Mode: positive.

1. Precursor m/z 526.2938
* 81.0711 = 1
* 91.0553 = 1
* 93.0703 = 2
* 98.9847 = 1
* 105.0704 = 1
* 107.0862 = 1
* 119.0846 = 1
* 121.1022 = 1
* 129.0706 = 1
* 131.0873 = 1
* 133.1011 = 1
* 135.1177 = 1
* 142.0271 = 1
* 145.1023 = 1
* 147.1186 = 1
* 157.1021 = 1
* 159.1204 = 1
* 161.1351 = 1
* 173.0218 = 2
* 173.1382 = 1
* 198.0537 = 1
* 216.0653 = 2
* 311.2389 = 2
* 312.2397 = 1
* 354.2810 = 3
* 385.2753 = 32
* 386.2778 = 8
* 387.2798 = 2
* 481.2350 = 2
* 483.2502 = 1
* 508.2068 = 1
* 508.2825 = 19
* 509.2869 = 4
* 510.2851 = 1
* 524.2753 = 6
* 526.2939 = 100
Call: Lipid: LPE 22:6 (C27H44NO7P, [M+H]+). RT 3.8 min.
Peaks:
- 526.2939 = C27H45NO7P+ (precursor)
- 508.2825 = C27H43NO6P+ (H2O lost)
- 481.2350 = C25H38O7P+ (C2H7N lost)
- 385.2753 = C25H37O3+
- 173.0218 = C3H10O6P+
- 131.0873 = C10H11+
- 119.0846 = C9H11+
- 93.0703 = C7H9+
- 81.0711 = C6H9+

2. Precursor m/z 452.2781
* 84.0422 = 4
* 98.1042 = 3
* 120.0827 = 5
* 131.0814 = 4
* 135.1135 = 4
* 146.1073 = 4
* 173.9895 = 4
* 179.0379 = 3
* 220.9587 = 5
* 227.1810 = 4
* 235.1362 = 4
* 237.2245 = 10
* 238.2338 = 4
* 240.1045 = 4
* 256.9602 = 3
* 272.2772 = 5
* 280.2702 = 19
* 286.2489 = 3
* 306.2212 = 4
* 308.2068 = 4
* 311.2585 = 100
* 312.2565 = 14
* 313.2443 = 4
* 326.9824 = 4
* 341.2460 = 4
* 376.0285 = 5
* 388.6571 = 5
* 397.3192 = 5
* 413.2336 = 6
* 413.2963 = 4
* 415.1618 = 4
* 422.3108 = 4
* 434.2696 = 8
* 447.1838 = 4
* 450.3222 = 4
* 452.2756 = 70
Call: Level 3: LPE 16:1 | C21H42NO7P | [M+H]+. RT 3.5 min.
Peaks:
- 452.2756 = C21H43NO7P+ (precursor)
- 434.2696 = C21H41NO6P+ (H2O lost)
- 312.2565 = C18H34NO3+
- 311.2585 = C19H35O3+
- 237.2245 = C16H29O+
- 120.0827 = C8H10N+

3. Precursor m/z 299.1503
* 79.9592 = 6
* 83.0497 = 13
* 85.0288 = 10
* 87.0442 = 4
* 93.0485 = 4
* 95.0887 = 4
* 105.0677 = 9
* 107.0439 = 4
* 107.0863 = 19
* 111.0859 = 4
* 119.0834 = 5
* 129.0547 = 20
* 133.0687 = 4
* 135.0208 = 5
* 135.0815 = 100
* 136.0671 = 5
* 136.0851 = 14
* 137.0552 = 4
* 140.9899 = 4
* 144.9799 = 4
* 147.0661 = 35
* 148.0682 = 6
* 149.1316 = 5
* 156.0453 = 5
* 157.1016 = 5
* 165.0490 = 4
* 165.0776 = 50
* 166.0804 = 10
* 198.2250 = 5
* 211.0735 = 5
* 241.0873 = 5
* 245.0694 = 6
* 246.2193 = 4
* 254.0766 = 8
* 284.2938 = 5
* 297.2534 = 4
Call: Composition C15H23O6+; not identified further. This ion alone may not settle the call. RT 3.4 min.
Peaks:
- 165.0776 = C6H13O5+
- 157.1016 = C12H13+
- 149.1316 = C11H17+
- 147.0661 = C6H11O4+
- 135.0815 = C9H11O+
- 129.0547 = C6H9O3+
- 107.0863 = C8H11+
- 85.0288 = C4H5O2+
- 83.0497 = C5H7O+

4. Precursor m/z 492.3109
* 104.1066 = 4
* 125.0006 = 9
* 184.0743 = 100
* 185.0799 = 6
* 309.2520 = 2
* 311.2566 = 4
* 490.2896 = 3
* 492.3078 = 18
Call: lysophosphatidylcholine; LPC 16:2; C24H46NO7P; [M+H]+. The chain is known only by its carbons and double bonds. RT 3.5 min.
Peaks:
- 492.3078 = C24H47NO7P+ (precursor)
- 184.0743 = C5H15NO4P+
- 125.0006 = C2H6O4P+

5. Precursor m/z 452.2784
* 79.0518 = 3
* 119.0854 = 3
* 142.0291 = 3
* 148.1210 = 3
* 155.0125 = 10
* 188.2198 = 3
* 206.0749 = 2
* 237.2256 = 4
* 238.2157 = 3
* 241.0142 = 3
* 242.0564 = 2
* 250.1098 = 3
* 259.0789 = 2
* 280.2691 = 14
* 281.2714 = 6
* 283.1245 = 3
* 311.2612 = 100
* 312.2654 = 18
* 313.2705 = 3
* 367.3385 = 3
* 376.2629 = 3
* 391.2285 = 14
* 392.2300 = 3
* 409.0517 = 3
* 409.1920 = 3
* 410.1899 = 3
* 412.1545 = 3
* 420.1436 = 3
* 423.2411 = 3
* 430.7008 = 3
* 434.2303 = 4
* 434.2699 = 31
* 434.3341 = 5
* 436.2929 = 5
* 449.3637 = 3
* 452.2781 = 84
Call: Lipid: LPE 16:1 (C21H42NO7P, [M+H]+). RT 3.5 min.
Peaks:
- 452.2781 = C21H43NO7P+ (precursor)
- 434.2699 = C21H41NO6P+ (H2O lost)
- 391.2285 = C19H36O6P+ (C2H7NO lost)
- 311.2612 = C19H35O3+

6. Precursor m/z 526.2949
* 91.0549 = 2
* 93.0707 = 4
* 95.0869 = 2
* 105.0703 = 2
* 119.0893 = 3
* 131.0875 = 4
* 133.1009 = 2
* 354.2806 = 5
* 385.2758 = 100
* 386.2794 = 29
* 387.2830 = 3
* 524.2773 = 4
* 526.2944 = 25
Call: Level 3: LPE 22:6 | C27H44NO7P | [M+H]+. RT 3.7 min.
Peaks:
- 526.2944 = C27H45NO7P+ (precursor)
- 385.2758 = C25H37O3+

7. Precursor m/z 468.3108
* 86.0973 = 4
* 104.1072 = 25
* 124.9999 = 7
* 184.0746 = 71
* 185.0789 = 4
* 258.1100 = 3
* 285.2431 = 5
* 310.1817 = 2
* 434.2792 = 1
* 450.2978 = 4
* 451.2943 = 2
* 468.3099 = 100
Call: LPC 14:0, C22H46NO7P, [M+H]+; lysophosphatidylcholine by its class-specific fragments. RT 3.5 min.
Peaks:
- 468.3099 = C22H47NO7P+ (precursor)
- 450.2978 = C22H45NO6P+ (H2O lost)
- 285.2431 = C17H33O3+
- 258.1100 = C8H21NO6P+
- 124.9999 = C2H6O4P+
- 104.1072 = C5H14NO+
- 86.0973 = C5H12N+

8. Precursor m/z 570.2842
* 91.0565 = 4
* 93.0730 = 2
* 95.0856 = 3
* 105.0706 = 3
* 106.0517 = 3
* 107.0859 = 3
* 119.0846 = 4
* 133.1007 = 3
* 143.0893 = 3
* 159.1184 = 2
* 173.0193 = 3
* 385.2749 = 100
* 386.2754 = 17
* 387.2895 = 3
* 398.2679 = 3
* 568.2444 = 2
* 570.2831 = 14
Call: Tentative: LPS 22:6 (C28H44NO9P, [M+H]+). RT 3.6 min.
Peaks:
- 570.2831 = C28H45NO9P+ (precursor)
- 159.1184 = C12H15+
- 133.1007 = C10H13+
- 119.0846 = C9H11+
- 107.0859 = C8H11+
- 106.0517 = C3H8NO3+
- 105.0706 = C8H9+
- 95.0856 = C7H11+
- 91.0565 = C7H7+

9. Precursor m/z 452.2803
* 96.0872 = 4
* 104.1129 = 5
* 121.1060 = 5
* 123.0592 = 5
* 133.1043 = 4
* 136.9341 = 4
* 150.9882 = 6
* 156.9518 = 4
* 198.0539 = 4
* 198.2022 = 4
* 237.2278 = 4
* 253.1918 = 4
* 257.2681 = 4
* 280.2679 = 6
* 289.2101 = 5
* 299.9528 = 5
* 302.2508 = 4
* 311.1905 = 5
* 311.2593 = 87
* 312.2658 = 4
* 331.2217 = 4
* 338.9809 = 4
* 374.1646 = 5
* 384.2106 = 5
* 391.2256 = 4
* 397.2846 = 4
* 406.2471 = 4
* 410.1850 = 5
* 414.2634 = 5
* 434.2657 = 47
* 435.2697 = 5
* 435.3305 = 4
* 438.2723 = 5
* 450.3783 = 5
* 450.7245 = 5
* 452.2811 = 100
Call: Lipid: LPE 16:1 (C21H42NO7P, [M+H]+). RT 3.6 min.
Peaks:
- 452.2811 = C21H43NO7P+ (precursor)
- 434.2657 = C21H41NO6P+ (H2O lost)
- 414.2634 = C18H41NO7P+ (C3H2 lost)
- 391.2256 = C19H36O6P+ (C2H7NO lost)
- 311.2593 = C19H35O3+
- 302.2508 = C20H32NO+
- 280.2679 = C18H34NO+
- 253.1918 = C12H30O3P+

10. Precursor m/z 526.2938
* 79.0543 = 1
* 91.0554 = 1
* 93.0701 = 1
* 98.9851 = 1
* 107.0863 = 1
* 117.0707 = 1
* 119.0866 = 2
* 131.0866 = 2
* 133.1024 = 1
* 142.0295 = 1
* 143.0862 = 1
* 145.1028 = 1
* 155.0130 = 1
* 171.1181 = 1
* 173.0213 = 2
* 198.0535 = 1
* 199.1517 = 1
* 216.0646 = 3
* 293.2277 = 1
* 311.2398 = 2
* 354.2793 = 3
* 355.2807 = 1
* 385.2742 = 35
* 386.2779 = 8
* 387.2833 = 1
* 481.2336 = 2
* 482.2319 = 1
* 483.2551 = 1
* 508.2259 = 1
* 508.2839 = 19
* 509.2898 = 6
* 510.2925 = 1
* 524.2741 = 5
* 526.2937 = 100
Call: Level 3: LPE 22:6 | C27H44NO7P | [M+H]+. RT 3.8 min.
Peaks:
- 526.2937 = C27H45NO7P+ (precursor)
- 508.2839 = C27H43NO6P+ (H2O lost)
- 481.2336 = C25H38O7P+ (C2H7N lost)
- 198.0535 = C5H13NO5P+
- 173.0213 = C3H10O6P+
- 133.1024 = C10H13+
- 131.0866 = C10H11+
- 119.0866 = C9H11+
- 93.0701 = C7H9+

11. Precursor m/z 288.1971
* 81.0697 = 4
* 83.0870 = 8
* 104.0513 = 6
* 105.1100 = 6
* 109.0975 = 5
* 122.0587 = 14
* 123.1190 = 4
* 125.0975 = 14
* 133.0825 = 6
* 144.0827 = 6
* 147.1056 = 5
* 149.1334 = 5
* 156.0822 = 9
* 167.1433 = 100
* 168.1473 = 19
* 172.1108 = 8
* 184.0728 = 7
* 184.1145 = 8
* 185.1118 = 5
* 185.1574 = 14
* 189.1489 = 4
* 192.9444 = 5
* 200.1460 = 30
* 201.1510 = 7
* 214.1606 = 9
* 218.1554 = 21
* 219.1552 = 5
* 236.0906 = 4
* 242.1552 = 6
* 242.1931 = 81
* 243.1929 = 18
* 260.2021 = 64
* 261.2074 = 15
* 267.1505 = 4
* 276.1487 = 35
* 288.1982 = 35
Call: Composition C18H26NO2+; not identified further. RT 3.6 min.
Peaks:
- 288.1982 = C18H26NO2+ (precursor)
- 260.2021 = C17H26NO+ (CO lost)
- 242.1931 = C17H24N+ (CH2O2 lost)
- 242.1552 = C16H20NO+ (C2H6O lost)
- 218.1554 = C14H20NO+ (C4H6O lost)
- 214.1606 = C15H20N+ (C3H6O2 lost)
- 200.1460 = C14H18N+ (C4H8O2 lost)
- 184.1145 = C13H14N+
- 167.1433 = C11H19O+
- 156.0822 = C11H10N+
- 149.1334 = C11H17+
- 144.0827 = C10H10N+
- 125.0975 = C8H13O+
- 123.1190 = C9H15+
- 104.0513 = C7H6N+
- 83.0870 = C6H11+
- 81.0697 = C6H9+

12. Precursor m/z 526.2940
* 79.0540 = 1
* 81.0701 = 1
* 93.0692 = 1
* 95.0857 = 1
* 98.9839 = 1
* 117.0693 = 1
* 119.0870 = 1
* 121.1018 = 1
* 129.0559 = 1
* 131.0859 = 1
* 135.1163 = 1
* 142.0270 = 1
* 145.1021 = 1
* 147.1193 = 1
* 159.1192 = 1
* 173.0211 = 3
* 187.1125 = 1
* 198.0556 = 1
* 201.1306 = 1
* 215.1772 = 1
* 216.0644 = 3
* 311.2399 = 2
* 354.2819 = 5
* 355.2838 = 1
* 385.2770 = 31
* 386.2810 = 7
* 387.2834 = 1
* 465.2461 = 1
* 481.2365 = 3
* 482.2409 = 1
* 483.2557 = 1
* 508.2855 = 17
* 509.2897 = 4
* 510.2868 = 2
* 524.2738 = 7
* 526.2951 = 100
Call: [M+H]+ of LPE 22:6, C27H44NO7P (rule-based lipid annotation). RT 3.8 min.
Peaks:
- 526.2951 = C27H45NO7P+ (precursor)
- 508.2855 = C27H43NO6P+ (H2O lost)
- 483.2557 = C25H40O7P+ (C2H5N lost)
- 481.2365 = C25H38O7P+ (C2H7N lost)
- 385.2770 = C25H37O3+
- 173.0211 = C3H10O6P+
- 147.1193 = C11H15+
- 145.1021 = C11H13+
- 93.0692 = C7H9+

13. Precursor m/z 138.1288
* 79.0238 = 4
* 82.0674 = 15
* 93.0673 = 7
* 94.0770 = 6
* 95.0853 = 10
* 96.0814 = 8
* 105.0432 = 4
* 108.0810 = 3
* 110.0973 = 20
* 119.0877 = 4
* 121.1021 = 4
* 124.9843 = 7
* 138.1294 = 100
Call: Ion C9H16N+, likely [M+H]+ of C9H15N; structure open. RT 3.0 min.
Candidates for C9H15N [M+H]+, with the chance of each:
- Triallylamine, C=CCN(CC=C)CC=C 0.36
- not listed 0.64
Peaks:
- 138.1294 = C9H16N+ (precursor)
- 121.1021 = C9H13+ (NH3 lost)
- 110.0973 = C7H12N+ (C2H4 lost)
- 108.0810 = C7H10N+ (C2H6 lost)
- 96.0814 = C6H10N+ (C3H6 lost)
- 95.0853 = C7H11+ (C2H5N lost)
- 82.0674 = C5H8N+ (C4H8 lost)

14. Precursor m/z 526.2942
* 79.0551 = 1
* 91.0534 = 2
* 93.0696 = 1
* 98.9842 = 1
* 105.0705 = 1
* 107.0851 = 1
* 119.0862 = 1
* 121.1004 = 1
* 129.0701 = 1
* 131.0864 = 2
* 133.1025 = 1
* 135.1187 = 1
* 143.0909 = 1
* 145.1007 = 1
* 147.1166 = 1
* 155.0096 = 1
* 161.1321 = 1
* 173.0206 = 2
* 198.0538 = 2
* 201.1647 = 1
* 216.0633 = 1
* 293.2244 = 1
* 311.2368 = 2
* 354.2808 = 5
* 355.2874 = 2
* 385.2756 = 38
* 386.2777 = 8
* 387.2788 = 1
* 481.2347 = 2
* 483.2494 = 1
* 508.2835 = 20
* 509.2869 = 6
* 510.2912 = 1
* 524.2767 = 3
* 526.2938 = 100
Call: Level 3: LPE 22:6 | C27H44NO7P | [M+H]+. RT 3.8 min.
Peaks:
- 526.2938 = C27H45NO7P+ (precursor)
- 508.2835 = C27H43NO6P+ (H2O lost)
- 481.2347 = C25H38O7P+ (C2H7N lost)
- 385.2756 = C25H37O3+
- 355.2874 = C21H39O4+
- 173.0206 = C3H10O6P+
- 131.0864 = C10H11+
- 91.0534 = C7H7+

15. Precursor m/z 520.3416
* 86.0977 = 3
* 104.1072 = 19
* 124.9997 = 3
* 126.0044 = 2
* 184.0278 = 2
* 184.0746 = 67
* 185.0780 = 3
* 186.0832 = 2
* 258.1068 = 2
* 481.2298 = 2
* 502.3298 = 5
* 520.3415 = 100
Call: lysophosphatidylcholine; LPC 18:2; C26H50NO7P; [M+H]+. RT 3.8 min.
Peaks:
- 520.3415 = C26H51NO7P+ (precursor)
- 502.3298 = C26H49NO6P+ (H2O lost)
- 124.9997 = C2H6O4P+
- 104.1072 = C5H14NO+
- 86.0977 = C5H12N+

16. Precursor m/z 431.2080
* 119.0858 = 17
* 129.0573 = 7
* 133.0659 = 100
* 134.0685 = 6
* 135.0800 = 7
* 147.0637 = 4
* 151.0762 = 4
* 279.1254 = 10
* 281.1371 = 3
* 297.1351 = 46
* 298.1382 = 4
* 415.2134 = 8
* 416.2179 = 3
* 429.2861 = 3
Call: Ion C24H31O7+, likely [M+H]+ of C24H30O7; structure open. RT 3.3 min.
Peaks:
- 297.1351 = C15H21O6+
- 279.1254 = C15H19O5+
- 135.0800 = C9H11O+
- 133.0659 = C9H9O+
- 119.0858 = C9H11+

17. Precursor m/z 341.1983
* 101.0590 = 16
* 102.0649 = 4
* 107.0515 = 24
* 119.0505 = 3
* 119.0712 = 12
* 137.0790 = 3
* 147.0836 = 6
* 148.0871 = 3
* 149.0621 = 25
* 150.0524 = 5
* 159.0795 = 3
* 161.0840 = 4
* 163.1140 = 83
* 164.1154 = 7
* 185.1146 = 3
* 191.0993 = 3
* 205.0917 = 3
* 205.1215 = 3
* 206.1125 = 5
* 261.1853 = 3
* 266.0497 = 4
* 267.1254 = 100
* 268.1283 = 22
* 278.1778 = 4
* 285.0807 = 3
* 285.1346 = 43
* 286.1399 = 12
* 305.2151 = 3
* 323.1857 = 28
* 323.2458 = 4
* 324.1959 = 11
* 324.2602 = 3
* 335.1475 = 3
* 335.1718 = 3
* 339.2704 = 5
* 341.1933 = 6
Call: Ion C18H29O6+, likely [M+H]+ of C18H28O6; structure open. RT 3.2 min.
Candidates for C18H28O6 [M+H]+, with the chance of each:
- CC(C)(C)c1cc(CCC(=O)OCC(CO)(CO)CO)ccc1O (in silico) 0.21
- not listed 0.79
Peaks:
- 323.1857 = C18H27O5+ (H2O lost)
- 285.1346 = C14H21O6+ (C4H8 lost)
- 267.1254 = C14H19O5+ (C4H10O lost)
- 163.1140 = C11H15O+
- 149.0621 = C9H9O2+
- 119.0712 = C5H11O3+
- 107.0515 = C7H7O+
- 101.0590 = C5H9O2+

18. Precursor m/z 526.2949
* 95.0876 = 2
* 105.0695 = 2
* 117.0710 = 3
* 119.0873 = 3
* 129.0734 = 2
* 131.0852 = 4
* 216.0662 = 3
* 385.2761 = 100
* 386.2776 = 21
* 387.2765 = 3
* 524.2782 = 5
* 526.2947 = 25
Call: [M+H]+ of LPE 22:6, C27H44NO7P (rule-based lipid annotation). The chain is known only by its carbons and double bonds. RT 3.7 min.
Peaks:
- 526.2947 = C27H45NO7P+ (precursor)
- 385.2761 = C25H37O3+

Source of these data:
Mass spectrometer: maXis
Study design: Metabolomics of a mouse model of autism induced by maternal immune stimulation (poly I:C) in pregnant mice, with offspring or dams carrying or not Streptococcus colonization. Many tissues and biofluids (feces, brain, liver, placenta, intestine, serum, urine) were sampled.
Run type: pooled QC
Study: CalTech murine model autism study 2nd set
